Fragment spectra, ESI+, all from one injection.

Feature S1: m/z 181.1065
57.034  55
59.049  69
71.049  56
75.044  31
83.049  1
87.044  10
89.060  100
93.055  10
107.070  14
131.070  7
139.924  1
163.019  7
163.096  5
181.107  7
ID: Likely formula C7H16O5 ([M+H]+, ion C7H17O5+). Class: Glycerolipids. (p = 1.00). RT = 1.7 min.
Candidates for C7H16O5 [M+H]+, with the chance of each: 16% 3-(2-hydroxy-3-methoxypropoxy)propane-1,2-diol, COCC(O)COCC(O)CO; 12% 3-[(2S)-3-hydroxy-2-methoxypropoxy]propane-1,2-diol, COC(CO)COCC(O)CO; 5% COCC(CO)OC(CO)CO (in silico); 4% 2-(2-hydroxy-3-methoxypropoxy)propane-1,3-diol, COCC(O)COC(CO)CO; 63% not listed
Assigned peaks: m/z 57.034 C3H5O+; m/z 59.049 C3H7O+; m/z 71.049 C4H7O+; m/z 75.044 C3H7O2+; m/z 87.044 C4H7O2+; m/z 89.060 C4H9O2+; m/z 93.055 C3H9O3+; m/z 107.070 C4H11O3+; m/z 131.070 C6H11O3+; m/z 163.096 C7H15O4+; m/z 181.107 C7H17O5+ precursor

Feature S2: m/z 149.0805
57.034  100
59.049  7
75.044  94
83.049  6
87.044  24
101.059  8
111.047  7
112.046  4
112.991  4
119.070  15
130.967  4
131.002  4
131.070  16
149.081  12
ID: Ion formula C6H13O4+; adduct and structure open. (p = 1.00). RT = 1.8 min.
Assigned peaks: m/z 57.034 C3H5O+; m/z 59.049 C3H7O+; m/z 75.044 C3H7O2+; m/z 83.049 C5H7O+; m/z 87.044 C4H7O2+; m/z 101.059 C5H9O2+; m/z 119.070 C5H11O3+; m/z 131.070 C6H11O3+; m/z 149.081 C6H13O4+ precursor

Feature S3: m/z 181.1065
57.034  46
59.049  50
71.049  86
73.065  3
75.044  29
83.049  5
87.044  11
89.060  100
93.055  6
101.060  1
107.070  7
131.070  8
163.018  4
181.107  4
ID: Likely formula C7H16O5 ([M+H]+, ion C7H17O5+). Class: Glycerolipids. (p = 0.99). RT = 1.8 min.
Candidates for C7H16O5 [M+H]+, with the chance of each: 16% 3-(2-hydroxy-3-methoxypropoxy)propane-1,2-diol, COCC(O)COCC(O)CO; 12% 3-[(2S)-3-hydroxy-2-methoxypropoxy]propane-1,2-diol, COC(CO)COCC(O)CO; 5% COCC(CO)OC(CO)CO (in silico); 4% 2-(2-hydroxy-3-methoxypropoxy)propane-1,3-diol, COCC(O)COC(CO)CO; 63% not listed
Assigned peaks: m/z 57.034 C3H5O+; m/z 59.049 C3H7O+; m/z 71.049 C4H7O+; m/z 75.044 C3H7O2+; m/z 83.049 C5H7O+; m/z 87.044 C4H7O2+; m/z 89.060 C4H9O2+; m/z 93.055 C3H9O3+; m/z 107.070 C4H11O3+; m/z 131.070 C6H11O3+; m/z 181.107 C7H17O5+ precursor

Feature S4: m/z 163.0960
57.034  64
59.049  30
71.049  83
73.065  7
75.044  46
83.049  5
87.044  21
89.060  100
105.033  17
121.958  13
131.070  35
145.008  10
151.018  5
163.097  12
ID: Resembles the [M+H]+ spectrum of Ethylene glycol diglycidyl ether (C(COCC1CO1)OCC1CO1, m/z 175.0965); the precursor differs by -C. So [M+H]+ of C7H14O4. The scaffold is a hypothesis. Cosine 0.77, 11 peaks. RT = 1.8 min.
Assigned peaks: m/z 57.034 C3H5O+; m/z 59.049 C3H7O+; m/z 71.049 C4H7O+; m/z 73.065 C4H9O+; m/z 75.044 C3H7O2+; m/z 83.049 C5H7O+; m/z 87.044 C4H7O2+; m/z 89.060 C4H9O2+; m/z 131.070 C6H11O3+; m/z 163.097 C7H15O4+ precursor

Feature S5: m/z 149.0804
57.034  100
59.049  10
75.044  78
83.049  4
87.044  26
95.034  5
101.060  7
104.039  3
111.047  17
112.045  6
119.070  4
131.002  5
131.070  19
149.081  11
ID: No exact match. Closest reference: Ethylene glycol diglycidyl ether, C(COCC1CO1)OCC1CO1 ([M+H]+ 175.0965), shifted by -26.0157 (-C2H2). Ion C6H13O4+, neutral C6H12O4. The scaffold is a hypothesis. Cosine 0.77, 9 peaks. RT = 1.8 min.
Assigned peaks: m/z 57.034 C3H5O+; m/z 59.049 C3H7O+; m/z 75.044 C3H7O2+; m/z 83.049 C5H7O+; m/z 87.044 C4H7O2+; m/z 101.060 C5H9O2+; m/z 119.070 C5H11O3+; m/z 131.070 C6H11O3+; m/z 149.081 C6H13O4+ precursor

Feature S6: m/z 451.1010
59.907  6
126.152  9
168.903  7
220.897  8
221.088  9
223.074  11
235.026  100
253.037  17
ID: No annotation. RT = 1.9 min

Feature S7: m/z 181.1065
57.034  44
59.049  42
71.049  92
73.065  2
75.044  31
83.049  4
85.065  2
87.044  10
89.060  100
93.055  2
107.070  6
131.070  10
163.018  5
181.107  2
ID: Ion formula C7H17O5+; adduct and structure open. Class: Glycerolipids. (p = 1.00). RT = 1.9 min.
Assigned peaks: m/z 57.034 C3H5O+; m/z 59.049 C3H7O+; m/z 71.049 C4H7O+; m/z 75.044 C3H7O2+; m/z 83.049 C5H7O+; m/z 87.044 C4H7O2+; m/z 89.060 C4H9O2+; m/z 107.070 C4H11O3+; m/z 131.070 C6H11O3+; m/z 181.107 C7H17O5+ precursor

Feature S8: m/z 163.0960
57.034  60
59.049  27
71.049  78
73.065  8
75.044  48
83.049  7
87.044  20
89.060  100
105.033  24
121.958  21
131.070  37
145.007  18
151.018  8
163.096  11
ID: Likely formula C7H14O4 ([M+H]+, ion C7H15O4+). (p = 0.81). RT = 1.9 min.
Assigned peaks: m/z 57.034 C3H5O+; m/z 59.049 C3H7O+; m/z 71.049 C4H7O+; m/z 73.065 C4H9O+; m/z 75.044 C3H7O2+; m/z 83.049 C5H7O+; m/z 87.044 C4H7O2+; m/z 89.060 C4H9O2+; m/z 131.070 C6H11O3+; m/z 163.096 C7H15O4+ precursor

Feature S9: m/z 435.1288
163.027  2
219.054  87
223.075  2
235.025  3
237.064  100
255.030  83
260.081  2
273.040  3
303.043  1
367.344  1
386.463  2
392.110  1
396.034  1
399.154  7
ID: No confident match or formula. RT = 1.9 min

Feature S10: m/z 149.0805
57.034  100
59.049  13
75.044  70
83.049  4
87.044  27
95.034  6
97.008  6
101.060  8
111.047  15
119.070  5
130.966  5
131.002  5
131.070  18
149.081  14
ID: Ion formula C6H13O4+; adduct and structure open. (p = 1.00). RT = 1.9 min.
Assigned peaks: m/z 57.034 C3H5O+; m/z 59.049 C3H7O+; m/z 75.044 C3H7O2+; m/z 83.049 C5H7O+; m/z 87.044 C4H7O2+; m/z 95.034 C2H7O4+; m/z 101.060 C5H9O2+; m/z 119.070 C5H11O3+; m/z 131.070 C6H11O3+; m/z 149.081 C6H13O4+ precursor

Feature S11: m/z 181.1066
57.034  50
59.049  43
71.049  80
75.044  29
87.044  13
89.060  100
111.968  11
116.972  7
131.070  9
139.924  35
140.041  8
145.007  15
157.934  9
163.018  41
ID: Likely formula C7H16O5 ([M+H]+, ion C7H17O5+). Class: Glycerolipids. (p = 0.99). RT = 2.0 min.
Candidates for C7H16O5 [M+H]+, with the chance of each: 16% 3-(2-hydroxy-3-methoxypropoxy)propane-1,2-diol, COCC(O)COCC(O)CO; 12% 3-[(2S)-3-hydroxy-2-methoxypropoxy]propane-1,2-diol, COC(CO)COCC(O)CO; 5% COCC(CO)OC(CO)CO (in silico); 4% 2-(2-hydroxy-3-methoxypropoxy)propane-1,3-diol, COCC(O)COC(CO)CO; 63% not listed
Assigned peaks: m/z 57.034 C3H5O+; m/z 59.049 C3H7O+; m/z 71.049 C4H7O+; m/z 75.044 C3H7O2+; m/z 87.044 C4H7O2+; m/z 89.060 C4H9O2+; m/z 131.070 C6H11O3+

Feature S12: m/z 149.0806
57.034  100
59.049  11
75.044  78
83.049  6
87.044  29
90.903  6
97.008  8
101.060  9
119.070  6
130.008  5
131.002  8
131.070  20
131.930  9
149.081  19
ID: Ion formula C6H13O4+; adduct and structure open. (p = 1.00). RT = 2.0 min.
Assigned peaks: m/z 57.034 C3H5O+; m/z 59.049 C3H7O+; m/z 75.044 C3H7O2+; m/z 83.049 C5H7O+; m/z 87.044 C4H7O2+; m/z 101.060 C5H9O2+; m/z 119.070 C5H11O3+; m/z 131.070 C6H11O3+; m/z 149.081 C6H13O4+ precursor

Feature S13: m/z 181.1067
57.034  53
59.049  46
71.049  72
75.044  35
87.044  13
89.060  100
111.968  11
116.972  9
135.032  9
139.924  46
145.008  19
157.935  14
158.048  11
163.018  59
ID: Likely formula C7H16O5 ([M+H]+, ion C7H17O5+). Class: Glycerolipids. (p = 0.98). RT = 2.1 min.
Candidates for C7H16O5 [M+H]+, with the chance of each: 16% 3-(2-hydroxy-3-methoxypropoxy)propane-1,2-diol, COCC(O)COCC(O)CO; 12% 3-[(2S)-3-hydroxy-2-methoxypropoxy]propane-1,2-diol, COC(CO)COCC(O)CO; 5% COCC(CO)OC(CO)CO (in silico); 4% 2-(2-hydroxy-3-methoxypropoxy)propane-1,3-diol, COCC(O)COC(CO)CO; 63% not listed
Assigned peaks: m/z 57.034 C3H5O+; m/z 59.049 C3H7O+; m/z 71.049 C4H7O+; m/z 75.044 C3H7O2+; m/z 87.044 C4H7O2+; m/z 89.060 C4H9O2+

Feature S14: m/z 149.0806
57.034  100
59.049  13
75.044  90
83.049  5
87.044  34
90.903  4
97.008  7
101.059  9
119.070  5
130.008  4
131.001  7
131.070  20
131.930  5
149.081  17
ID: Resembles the [M+H]+ spectrum of Ethylene glycol diglycidyl ether (C(COCC1CO1)OCC1CO1, m/z 175.0965); the precursor differs by -C2H2. Formula C6H12O4, [M+H]+. The formula is firmer than the structure. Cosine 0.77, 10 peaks. RT = 2.1 min.
Assigned peaks: m/z 57.034 C3H5O+; m/z 59.049 C3H7O+; m/z 75.044 C3H7O2+; m/z 83.049 C5H7O+; m/z 87.044 C4H7O2+; m/z 101.059 C5H9O2+; m/z 119.070 C5H11O3+; m/z 131.070 C6H11O3+; m/z 149.081 C6H13O4+ precursor

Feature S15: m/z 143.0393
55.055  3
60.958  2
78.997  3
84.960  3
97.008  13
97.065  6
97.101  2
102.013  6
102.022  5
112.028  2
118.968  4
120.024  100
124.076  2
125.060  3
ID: Unassigned. RT = 2.1 min

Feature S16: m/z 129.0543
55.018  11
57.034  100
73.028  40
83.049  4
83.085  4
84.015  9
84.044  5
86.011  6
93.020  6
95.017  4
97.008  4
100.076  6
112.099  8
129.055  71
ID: Ion formula C6H9O3+; adduct and structure open. (p = 0.99). RT = 2.3 min.
Assigned peaks: m/z 55.018 C3H3O+; m/z 57.034 C3H5O+; m/z 73.028 C3H5O2+; m/z 83.049 C5H7O+; m/z 129.055 C6H9O3+ precursor

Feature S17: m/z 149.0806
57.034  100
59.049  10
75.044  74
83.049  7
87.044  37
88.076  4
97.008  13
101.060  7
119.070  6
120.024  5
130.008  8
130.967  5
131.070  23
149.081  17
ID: Ion formula C6H13O4+; adduct and structure open. (p = 0.99). RT = 2.3 min.
Assigned peaks: m/z 57.034 C3H5O+; m/z 59.049 C3H7O+; m/z 75.044 C3H7O2+; m/z 83.049 C5H7O+; m/z 87.044 C4H7O2+; m/z 101.060 C5H9O2+; m/z 119.070 C5H11O3+; m/z 131.070 C6H11O3+; m/z 149.081 C6H13O4+ precursor

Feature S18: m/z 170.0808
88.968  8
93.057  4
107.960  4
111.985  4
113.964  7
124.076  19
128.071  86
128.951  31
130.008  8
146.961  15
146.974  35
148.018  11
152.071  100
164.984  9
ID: Ion formula C8H12NO3+; adduct and structure open. (p = 1.00). RT = 2.4 min.
Assigned peaks: m/z 124.076 C7H10NO+; m/z 128.071 C6H10NO2+; m/z 152.071 C8H10NO2+

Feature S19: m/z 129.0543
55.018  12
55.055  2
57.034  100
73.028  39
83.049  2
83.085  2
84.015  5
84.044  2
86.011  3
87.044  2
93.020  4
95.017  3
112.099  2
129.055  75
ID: Ion formula C6H9O3+; adduct and structure open. (p = 0.99). RT = 2.5 min.
Assigned peaks: m/z 55.018 C3H3O+; m/z 57.034 C3H5O+; m/z 73.028 C3H5O2+; m/z 129.055 C6H9O3+ precursor

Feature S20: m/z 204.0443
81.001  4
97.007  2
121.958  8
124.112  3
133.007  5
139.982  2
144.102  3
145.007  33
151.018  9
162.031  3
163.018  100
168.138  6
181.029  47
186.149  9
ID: Not annotated. RT = 2.5 min

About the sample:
Source: Ceratotherium simum
MS platform: Q Exactive
Preparation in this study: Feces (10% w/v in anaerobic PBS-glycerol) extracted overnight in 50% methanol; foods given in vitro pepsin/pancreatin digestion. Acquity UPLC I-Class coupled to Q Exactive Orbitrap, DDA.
Material: feces
Method: LC-MS/MS, Q Exactive, DDA
Extract: 50% methanol
Data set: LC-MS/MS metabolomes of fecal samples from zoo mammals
